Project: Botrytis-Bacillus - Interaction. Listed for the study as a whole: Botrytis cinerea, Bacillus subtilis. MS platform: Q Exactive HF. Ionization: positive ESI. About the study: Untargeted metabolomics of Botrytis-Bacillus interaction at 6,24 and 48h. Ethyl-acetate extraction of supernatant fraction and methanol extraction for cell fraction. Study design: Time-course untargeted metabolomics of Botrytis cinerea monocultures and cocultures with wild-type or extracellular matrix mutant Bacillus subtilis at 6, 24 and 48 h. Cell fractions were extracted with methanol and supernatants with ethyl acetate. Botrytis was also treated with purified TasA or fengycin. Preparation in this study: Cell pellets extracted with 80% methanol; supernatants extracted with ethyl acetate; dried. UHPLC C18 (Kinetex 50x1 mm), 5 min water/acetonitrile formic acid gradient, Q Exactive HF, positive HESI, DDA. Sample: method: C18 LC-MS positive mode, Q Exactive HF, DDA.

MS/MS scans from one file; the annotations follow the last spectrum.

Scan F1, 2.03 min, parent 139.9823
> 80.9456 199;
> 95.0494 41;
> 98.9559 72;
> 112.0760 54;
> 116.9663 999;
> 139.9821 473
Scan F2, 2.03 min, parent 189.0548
> 105.0703 652 (C8H9+ (loss of C3O3));
> 133.0649 999 (C9H9O+ (loss of C2O2));
> 161.0598 213 (C10H9O2+ (loss of CO));
> 168.0557 69;
> 189.0546 102 (C11H9O3+ precursor)
Scan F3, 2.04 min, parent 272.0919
> 131.0495 44 (C9H7O+ (loss of C6H7NO3));
> 181.0647 190 (C13H9O+ (loss of C2H5NO3));
> 196.0754 44 (C13H10NO+ (loss of C2H4O3));
> 198.0914 999 (C13H12NO+ (loss of C2H2O3));
> 226.0863 489 (C14H12NO2+ (loss of CH2O2));
> 244.0969 903 (C14H14NO3+ (loss of CO))
Scan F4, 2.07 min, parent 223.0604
> 87.0446 66 (C4H7O2+ (loss of C7H4O3));
> 109.0289 88 (C6H5O2+ (loss of C5H6O3));
> 115.0393 67 (C5H7O3+ (loss of C6H4O2));
> 121.0286 88 (C7H5O2+ (loss of C4H6O3));
> 121.0650 113 (C8H9O+ (loss of C3H2O4));
> 125.0234 124 (C6H5O3+ (loss of C5H6O2));
> 135.0441 54 (C8H7O2+ (loss of C3H4O3));
> 149.0598 130 (C9H9O2+ (loss of C2H2O3));
> 177.0549 110 (C10H9O3+ (loss of CH2O2));
> 205.0496 999 (C11H9O4+ (loss of H2O));
> 223.0612 175 (C11H11O5+ precursor)
Scan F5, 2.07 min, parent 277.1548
> 69.0705 40 (C5H9+);
> 84.0449 207 (C4H6NO+ (loss of C11H15NO2));
> 86.0969 472 (C5H12N+ (loss of C10H9NO3));
> 107.0495 301 (C7H7O+ (loss of C8H14N2O2));
> 114.0917 70 (C6H12NO+ (loss of C9H9NO2));
> 119.0495 48 (C8H7O+ (loss of C7H14N2O2));
> 120.0810 453 (C8H10N+ (loss of C7H11NO3));
> 136.0758 999 (C8H10NO+ (loss of C7H11NO2));
> 166.0864 190 (C9H12NO2+ (loss of C6H9NO));
> 171.1127 98 (C8H15N2O2+ (loss of C7H6O));
> 204.1383 327 (C13H18NO+ (loss of C2H3NO2));
> 231.1139 72 (C13H15N2O2+ (loss of C2H6O));
> 232.1333 57 (C14H18NO2+ (loss of CH3NO));
> 249.1590 124;
> 277.1546 120 (C15H21N2O3+ precursor)
Scan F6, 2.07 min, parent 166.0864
> 67.0549 51 (C5H7+ (loss of C4H5NO2));
> 82.0658 115 (C5H8N+ (loss of C4H4O2));
> 85.0654 98 (C5H9O+ (loss of C4H3NO));
> 96.0813 137 (C6H10N+ (loss of C3H2O2));
> 97.0652 79 (C6H9O+ (loss of C3H3NO));
> 103.0547 43 (C8H7+ (loss of CH5NO2));
> 107.0496 44 (C7H7O+ (loss of C2H5NO));
> 108.0448 63 (C6H6NO+ (loss of C3H6O));
> 110.0603 120 (C6H8NO+ (loss of C3H4O));
> 120.0810 999 (C8H10N+ (loss of CH2O2));
> 124.0759 425 (C7H10NO+ (loss of C2H2O));
> 138.0914 778 (C8H12NO+ (loss of CO));
> 148.0477 177;
> 148.0760 66 (C9H10NO+ (loss of H2O));
> 148.1118 167;
> 166.0863 408 (C9H12NO2+ precursor)
Scan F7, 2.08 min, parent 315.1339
> 185.0710 115 (C11H9N2O+ (loss of C6H10O3));
> 211.0866 167 (C13H11N2O+ (loss of C4H8O3));
> 213.0659 43 (C12H9N2O2+ (loss of C5H10O2));
> 235.0865 57 (C15H11N2O+ (loss of C2H8O3));
> 239.0815 136 (C14H11N2O2+ (loss of C3H8O2));
> 247.0865 111 (C16H11N2O+ (loss of CH8O3));
> 265.0973 57 (C16H13N2O2+ (loss of CH6O2));
> 283.1076 999 (C16H15N2O3+ (loss of CH4O))
Scan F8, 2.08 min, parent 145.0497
> 53.0393 83 (C4H5+ (loss of C2H4O4));
> 55.0186 45 (C3H3O+ (loss of C3H6O3));
> 57.0341 44 (C3H5O+ (loss of C3H4O3));
> 71.0498 424 (C4H7O+ (loss of C2H2O3));
> 81.0341 107 (C5H5O+ (loss of CH2O2 + H2O));
> 99.0445 999 (C5H7O2+ (loss of CH2O2));
> 100.1128 66;
> 122.0197 45;
> 127.0391 213 (C6H7O3+ (loss of H2O));
> 145.0497 117 (C6H9O4+ precursor)
Scan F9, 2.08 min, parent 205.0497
> 55.0186 41 (C3H3O+ (loss of C8H6O3));
> 79.0548 43;
> 83.0132 17 (C4H3O2+ (loss of C7H6O2));
> 91.0548 48 (C7H7+ (loss of C4H2O4));
> 93.0701 20;
> 95.0494 31;
> 103.0545 27 (C8H7+ (loss of C3H2O4));
> 105.0702 19 (C8H9+ (loss of C3O4));
> 107.0494 54 (C7H7O+ (loss of C4H2O3));
> 108.0206 13;
> 119.0495 17 (C8H7O+ (loss of C3H2O3));
> 121.0286 277 (C7H5O2+ (loss of C4H4O2));
> 121.0650 257 (C8H9O+ (loss of C3O3));
> 131.0491 24 (C9H7O+ (loss of C2H2O3));
> 134.0364 24;
> 135.0442 153 (C8H7O2+ (loss of C3H2O2));
> 149.0597 184 (C9H9O2+ (loss of C2O2));
> 177.0549 59 (C10H9O3+ (loss of CO));
> 205.0497 999 (C11H9O4+ precursor)
Scan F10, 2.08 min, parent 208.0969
> 106.0734 99;
> 120.0810 999 (C8H10N+ (loss of C3H4O3));
> 124.0394 65 (C6H6NO2+ (loss of C5H8O));
> 133.0650 78 (C9H9O+ (loss of C2H5NO2));
> 134.0682 322;
> 162.0639 176;
> 162.0908 135 (C10H12NO+ (loss of CH2O2));
> 166.0860 207 (C9H12NO2+ (loss of C2H2O));
> 190.0583 123;
> 208.0972 81 (C11H14NO3+ precursor)
Scan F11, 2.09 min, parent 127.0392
> 53.0393 90 (C4H5+ (loss of C2H2O3));
> 81.0341 513 (C5H5O+ (loss of CH2O2));
> 109.0287 999 (C6H5O2+ (loss of H2O));
> 127.0392 192 (C6H7O3+ precursor)
Scan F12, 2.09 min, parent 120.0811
> 62.9925 44;
> 78.9503 86;
> 91.0546 136 (C7H7+ (loss of CH3N));
> 92.0500 102 (C6H6N+ (loss of C2H4));
> 92.0580 237;
> 93.0702 132 (C7H9+ (loss of HCN));
> 103.0546 516 (C8H7+ (loss of NH3));
> 110.9528 44;
> 114.9711 246;
> 120.0810 999 (C8H10N+ precursor)
Scan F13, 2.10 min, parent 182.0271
> 116.9664 104;
> 136.0217 55 (C7H6NS+ (loss of CH2O2));
> 139.9822 130;
> 152.0166 61 (C7H6NOS+ (loss of CH2O));
> 164.0165 999 (C8H6NOS+ (loss of H2O));
> 182.0270 885 (C8H8NO2S+ precursor)
Scan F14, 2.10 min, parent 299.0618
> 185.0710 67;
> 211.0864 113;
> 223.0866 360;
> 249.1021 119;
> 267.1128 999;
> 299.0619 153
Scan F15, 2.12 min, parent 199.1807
> 72.0448 49 (C3H6NO+ (loss of C8H17N));
> 74.0971 999 (C4H12N+ (loss of C7H11NO));
> 83.0859 51 (C6H11+ (loss of C5H12N2O));
> 100.0761 318 (C5H10NO+ (loss of C6H13N));
> 199.1802 233 (C11H23N2O+ precursor)
Scan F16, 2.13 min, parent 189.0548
> 105.0702 690 (C8H9+ (loss of C3O3));
> 133.0649 999 (C9H9O+ (loss of C2O2));
> 161.0598 268 (C10H9O2+ (loss of CO));
> 168.0562 102;
> 189.0546 105 (C11H9O3+ precursor)
Scan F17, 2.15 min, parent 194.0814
> 135.0439 77 (C8H7O2+ (loss of C2H5NO));
> 148.0751 106 (C9H10NO+ (loss of CH2O2));
> 148.1119 44;
> 149.0599 41 (C9H9O2+ (loss of CH3NO));
> 166.0867 76 (C9H12NO2+ (loss of CO));
> 176.0708 999 (C10H10NO2+ (loss of H2O));
> 194.0809 236 (C10H12NO3+ precursor)
Scan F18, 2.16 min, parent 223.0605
> 121.0287 96 (C7H5O2+ (loss of C4H6O3));
> 121.0650 108 (C8H9O+ (loss of C3H2O4));
> 135.0444 67 (C8H7O2+ (loss of C3H4O3));
> 149.0599 106 (C9H9O2+ (loss of C2H2O3));
> 177.0546 137 (C10H9O3+ (loss of CH2O2));
> 205.0496 999 (C11H9O4+ (loss of H2O));
> 223.0607 271 (C11H11O5+ precursor)
Scan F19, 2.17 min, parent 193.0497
> 79.0551 58 (C6H7+ (loss of C4H2O4));
> 89.8802 42;
> 91.0547 73 (C7H7+ (loss of C3H2O4));
> 93.0699 42 (C7H9+ (loss of C3O4));
> 95.0502 44 (C6H7O+ (loss of C4H2O3));
> 105.0701 49 (C8H9+ (loss of C2O4));
> 119.0492 140 (C8H7O+ (loss of C2H2O3));
> 119.0857 96;
> 121.0650 83 (C8H9O+ (loss of C2O3));
> 133.0278 99 (C8H5O2+ (loss of C2H4O2));
> 133.1019 39;
> 145.8584 41;
> 147.0444 110 (C9H7O2+ (loss of CH2O2));
> 147.0803 110;
> 148.1589 35;
> 149.0592 39 (C9H9O2+ (loss of CO2));
> 151.0397 60 (C8H7O3+ (loss of C2H2O));
> 165.0539 100;
> 175.0393 109 (C10H7O3+ (loss of H2O));
> 175.0755 101;
> 178.0255 75 (C9H6O4+•);
> 193.0497 999 (C10H9O4+ precursor)
Scan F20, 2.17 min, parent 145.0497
> 53.0393 74 (C4H5+ (loss of C2H4O4));
> 55.0185 42 (C3H3O+ (loss of C3H6O3));
> 57.0340 41 (C3H5O+ (loss of C3H4O3));
> 71.0498 408 (C4H7O+ (loss of C2H2O3));
> 81.0340 132 (C5H5O+ (loss of CH2O2 + H2O));
> 85.0286 42 (C4H5O2+ (loss of C2H4O2));
> 99.0445 999 (C5H7O2+ (loss of CH2O2));
> 100.1124 56;
> 122.0192 47;
> 127.0393 199 (C6H7O3+ (loss of H2O));
> 145.0493 136 (C6H9O4+ precursor)
Scan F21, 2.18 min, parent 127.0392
> 53.0393 102 (C4H5+ (loss of C2H2O3));
> 81.0340 498 (C5H5O+ (loss of CH2O2));
> 109.0287 999 (C6H5O2+ (loss of H2O));
> 127.0392 201 (C6H7O3+ precursor)
Scan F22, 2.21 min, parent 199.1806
> 55.0548 43 (C4H7+ (loss of C7H16N2O));
> 72.0449 64 (C3H6NO+ (loss of C8H17N));
> 74.0971 999 (C4H12N+ (loss of C7H11NO));
> 83.0861 51 (C6H11+ (loss of C5H12N2O));
> 100.0760 292 (C5H10NO+ (loss of C6H13N));
> 194.9436 56;
> 199.1808 271 (C11H23N2O+ precursor)

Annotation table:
F1 (139.9823): Unassigned.
F2 (189.0548): Composition C11H9O3+; not identified further.
F3 (272.0919): Composition C15H14NO4+; not identified further. Likely class: Carboxylic acids and derivatives.
Ranked candidates for C15H13NO4 [M+H]+: O=Cc1ccc2n1C(Cc1ccc(O)cc1)C(=O)OC2 (0.10); something else (0.90)
F4 (223.0604): Ion C11H11O5+, likely [M+H]+ of C11H10O5; structure open.
Ranked candidates for C11H10O5 [M+H]+: O=C(c1ccc(CO)o1)c1ccc(CO)o1 (in silico) (0.04); O=C1C=C(CO)C(=Cc2ccc(CO)o2)O1 (0.03); CC1=C(O)C(=O)C(=Cc2ccc(CO)o2)O1 (0.03); something else (0.90)
F5 (277.1548): Composition C15H21N2O3+; not identified further. Likely class: Carboxylic acids and derivatives.
Ranked candidates: Cyclo(Tyr-Leu), CC(C)CC1NC(=O)C(Cc2ccc(O)cc2)NC1=O as [M+H]+ (0.22); CCC(C)C1NC(=O)C(Cc2ccc(O)cc2)NC1=O as [M+H]+ (0.21); H-Leu-Tyr-OH, CC(C)CC(N)C(=O)NC(Cc1ccc(O)cc1)C(=O)O as [M+H-H2O]+ (0.03); something else (0.54)
F6 (166.0864): Composition C9H12NO2+; not identified further.
F7 (315.1339): Ion C17H19N2O4+, likely [M+H]+ of C17H18N2O4; structure open. Likely class: Harmala alkaloids.
Ranked candidates for C17H18N2O4 [M+H]+: COC(CC(=O)c1nccc2c1[nH]c1ccccc12)C(O)CO (in silico) (0.18); something else (0.82)
F8 (145.0497): Composition C6H9O4+; not identified further. May be an in-source fragment.
F9 (205.0497): Composition C11H9O4+; not identified further.
F10 (208.0969): Ion C11H14NO3+, likely [M+H]+ of C11H13NO3; structure open. Likely class: Carboxylic acids and derivatives.
Ranked candidates for C11H13NO3 [M+H]+: N-acetylphenylalanine, CC(=O)NC(Cc1ccccc1)C(=O)O (0.36); something else (0.64)
F11 (127.0392): Composition C6H7O3+; not identified further.
F12 (120.0811): Composition C8H10N+; not identified further. May be an in-source fragment.
F13 (182.0271): Ion C8H8NO2S+, likely [M+H]+ of C8H7NO2S; structure open.
Ranked candidates for C8H7NO2S [M+H]+: OCc1ccc(-c2nccs2)o1 (in silico) (0.21); something else (0.79)
F14 (299.0618): No confident match or formula.
F15 (199.1807): Ion C11H23N2O+, likely [M+H]+ of C11H22N2O; structure open. Likely class: Organic carbonic acids and derivatives.
Ranked candidates for C11H22N2O [M+H]+: 3-cyclohexyl-1,1-diethylurea, CCN(CC)C(=O)NC1CCCCC1 (0.20); something else (0.80)
F16 (189.0548): Composition C11H9O3+; not identified further.
F17 (194.0814): Ion C10H12NO3+, likely [M+H]+ of C10H11NO3; structure open.
F18 (223.0605): Ion C11H11O5+, likely [M+H]+ of C11H10O5; structure open.
Ranked candidates for C11H10O5 [M+H]+: O=C(c1ccc(CO)o1)c1ccc(CO)o1 (in silico) (0.04); O=C1C=C(CO)C(=Cc2ccc(CO)o2)O1 (0.03); CC1=C(O)C(=O)C(=Cc2ccc(CO)o2)O1 (0.03); something else (0.90)
F19 (193.0497): Composition C10H9O4+; not identified further.
Ranked candidates for C10H10O5 [M+H-H2O]+: Hydroxyferulic acid, COc1cc(C=CC(=O)O)cc(O)c1O (0.17); something else (0.83)
F20 (145.0497): Composition C6H9O4+; not identified further. May be an in-source fragment.
F21 (127.0392): Composition C6H7O3+; not identified further.
F22 (199.1806): Ion C11H23N2O+, likely [M+H]+ of C11H22N2O; structure open. Likely class: Organic carbonic acids and derivatives.
Ranked candidates for C11H22N2O [M+H]+: 3-cyclohexyl-1,1-diethylurea, CCN(CC)C(=O)NC1CCCCC1 (0.20); something else (0.80)
